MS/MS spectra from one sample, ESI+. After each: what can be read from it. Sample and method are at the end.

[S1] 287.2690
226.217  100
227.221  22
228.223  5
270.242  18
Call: Ion C16H35N2O2+, likely [M+H]+ of C16H34N2O2; structure open. RT 5.7 min.
Possible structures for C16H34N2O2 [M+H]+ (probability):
N-[2-(2-hydroxyethylamino)ethyl]dodecanamide, CCCCCCCCCCCC(=O)NCCNCCO: 47%
N-(2-aminoethyl)-N-(2-hydroxyethyl)dodecanamide, CCCCCCCCCCCC(=O)N(CCN)CCO: 5%
other: 48%
Annotated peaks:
270.242 C16H32NO2+
226.217 C14H28NO+

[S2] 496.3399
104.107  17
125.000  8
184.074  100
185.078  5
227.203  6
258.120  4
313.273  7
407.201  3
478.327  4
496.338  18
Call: [M+H]+ of LPC 16:0, C24H50NO7P (rule-based lipid annotation). The spectrum gives chain length, not branching or attachment site. RT 7.6 min.
Annotated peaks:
496.338 C24H51NO7P+ (precursor)
313.273 C19H37O3+
227.203 C14H27O2+
125.000 C2H6O4P+
104.107 C5H14NO+

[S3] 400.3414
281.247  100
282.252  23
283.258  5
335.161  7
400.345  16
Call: Ion C23H46NO4+, likely [M]+ of C23H46NO4; structure open. RT 7.2 min.
Possible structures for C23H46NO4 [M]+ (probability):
CCCCCCC=CCCCCCCCC(=O)OCC[N+](C)(CCO)CCO: 25%
2-[(3S)-3-acetyloxyhexadecanoyl]oxyethyl-trimethylazanium, CCCCCCCCCCCCCC(CC(=O)OCC[N+](C)(C)C)OC(C)=O: 9%
other: 66%
Annotated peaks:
400.345 C23H46NO4+ (precursor)
281.247 C18H33O2+

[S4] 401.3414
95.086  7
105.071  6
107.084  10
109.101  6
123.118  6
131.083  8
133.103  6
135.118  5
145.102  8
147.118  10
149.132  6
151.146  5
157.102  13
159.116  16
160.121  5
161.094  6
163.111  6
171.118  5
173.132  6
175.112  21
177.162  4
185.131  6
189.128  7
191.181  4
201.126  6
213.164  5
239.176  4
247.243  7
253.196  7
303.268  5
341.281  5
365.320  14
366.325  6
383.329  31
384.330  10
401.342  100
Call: Tentative: 7-Oxocholesterol (C27H44O2, [M+H]+), CC(C)CCCC(C)C1CCC2C3C(=O)C=C4CC(O)CCC4(C)C3CCC12C, or a close isomer. (Lipids and lipid-like molecules > Steroids and steroid derivatives). RT 10.6 min.
Annotated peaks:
401.342 C27H45O2+ (precursor)
383.329 C27H43O+
365.320 C27H41+
341.281 C24H37O+
247.243 C18H31+
213.164 C16H21+
201.126 C14H17O+
189.128 C13H17O+
185.131 C14H17+
175.112 C12H15O+
173.132 C13H17+
171.118 C13H15+
163.111 C11H15O+
159.116 C12H15+
157.102 C12H13+
149.132 C11H17+
147.118 C11H15+
145.102 C11H13+
135.118 C10H15+
133.103 C10H13+
123.118 C9H15+
109.101 C8H13+
107.084 C8H11+
105.071 C8H9+
95.086 C7H11+

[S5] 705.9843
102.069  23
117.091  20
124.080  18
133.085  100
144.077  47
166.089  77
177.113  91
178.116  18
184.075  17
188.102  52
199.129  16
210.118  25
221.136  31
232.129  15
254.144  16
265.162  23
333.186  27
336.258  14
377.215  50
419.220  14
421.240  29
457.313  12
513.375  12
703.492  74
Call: C18H21BrF3KN5O14+ fits the precursor and fragments; [M+K]+ of C18H21BrF3N5O14. Structure not assigned. RT 10.6 min.
Annotated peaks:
144.077 C5H10N3O2+
133.085 C6H13O3+
117.091 C6H13O2+

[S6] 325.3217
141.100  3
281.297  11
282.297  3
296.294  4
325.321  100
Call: Ion formula C20H41N2O+; adduct and structure open. RT 7.4 min.
Possible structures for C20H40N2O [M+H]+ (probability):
2-(2-pentadecyl-4,5-dihydroimidazol-1-yl)ethanol, CCCCCCCCCCCCCCCC1=NCCN1CCO: 13%
other: 87%
Annotated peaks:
325.321 C20H41N2O+ (precursor)
296.294 C19H38NO+
281.297 C18H37N2+

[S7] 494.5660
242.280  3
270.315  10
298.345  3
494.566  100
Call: Ion formula C34H72N+; adduct and structure open. RT 11.8 min.
Annotated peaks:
494.566 C34H72N+ (precursor)
298.345 C20H44N+
270.315 C18H40N+

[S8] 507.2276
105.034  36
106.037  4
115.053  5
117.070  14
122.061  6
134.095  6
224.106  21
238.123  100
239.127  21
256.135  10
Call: Putatively Asperphenamate (C32H30N2O4, [M+H]+): O=C(NC(COC(=O)C(Cc1ccccc1)NC(=O)c1ccccc1)Cc1ccccc1)c1ccccc1. (Organic acids and derivatives / Carboxylic acids and derivatives). RT 7.5 min.
Annotated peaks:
256.135 C16H18NO2+
238.123 C16H16NO+ from *CC(Cc1ccccc1)NC(=O)c1ccccc1
224.106 C15H14NO+ from *C(Cc1ccccc1)NC(=O)c1ccccc1
134.095 C9H12N+
122.061 C7H8NO+ from *NC(=O)c1ccccc1
117.070 C9H9+
105.034 C7H5O+ benzoyl

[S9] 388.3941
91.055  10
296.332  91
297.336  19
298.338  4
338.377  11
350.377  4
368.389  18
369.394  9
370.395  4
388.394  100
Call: N-Benzyldimethylstearyl ammonium, CCCCCCCCCCCCCCCCCC[N+](C)(C)Cc1ccccc1 or a close isomer (C27H50N, [M]+). Class: Benzene and substituted derivatives. RT 9.2 min.
Possible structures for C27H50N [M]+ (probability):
N-Benzyldimethylstearyl ammonium, CCCCCCCCCCCCCCCCCC[N+](C)(C)Cc1ccccc1: 99%
other: 1%
Annotated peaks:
388.394 C27H50N+ (precursor)
350.377 C24H48N+
338.377 C23H48N+
296.332 C20H42N+
91.055 C7H7+

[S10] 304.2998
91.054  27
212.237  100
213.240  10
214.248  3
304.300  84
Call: Benzododecinium, CCCCCCCCCCCC[N+](C)(C)Cc1ccccc1 or a close isomer (C21H38N, [M]+). Class: Benzene and substituted derivatives. RT 7.2 min.
Possible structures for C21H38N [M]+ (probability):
Benzododecinium, CCCCCCCCCCCC[N+](C)(C)Cc1ccccc1: 97%
other: 3%
Annotated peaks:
304.300 C21H38N+ (precursor)
212.237 C14H30N+
91.054 C7H7+

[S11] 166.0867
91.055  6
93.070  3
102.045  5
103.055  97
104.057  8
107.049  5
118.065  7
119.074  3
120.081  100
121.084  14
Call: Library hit: Phenylalanine; C9H11NO2; [M+H]+; OC(=O)C(N)Cc1ccccc1. A positional isomer or stereoisomer could give the same spectrum. Class: Carboxylic acids and derivatives. RT 0.5 min.
Annotated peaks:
120.081 C8H10N+ phenylalanine immonium
118.065 C8H8N+
107.049 C7H7O+
103.055 C8H7+
93.070 C7H9+ from *Cc1ccccc1
91.055 C7H7+ benzyl/tropylium

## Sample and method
Source given for the study: Homo sapiens
MS platform: maXis
This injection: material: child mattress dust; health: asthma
Study: Mattress Dust
Repository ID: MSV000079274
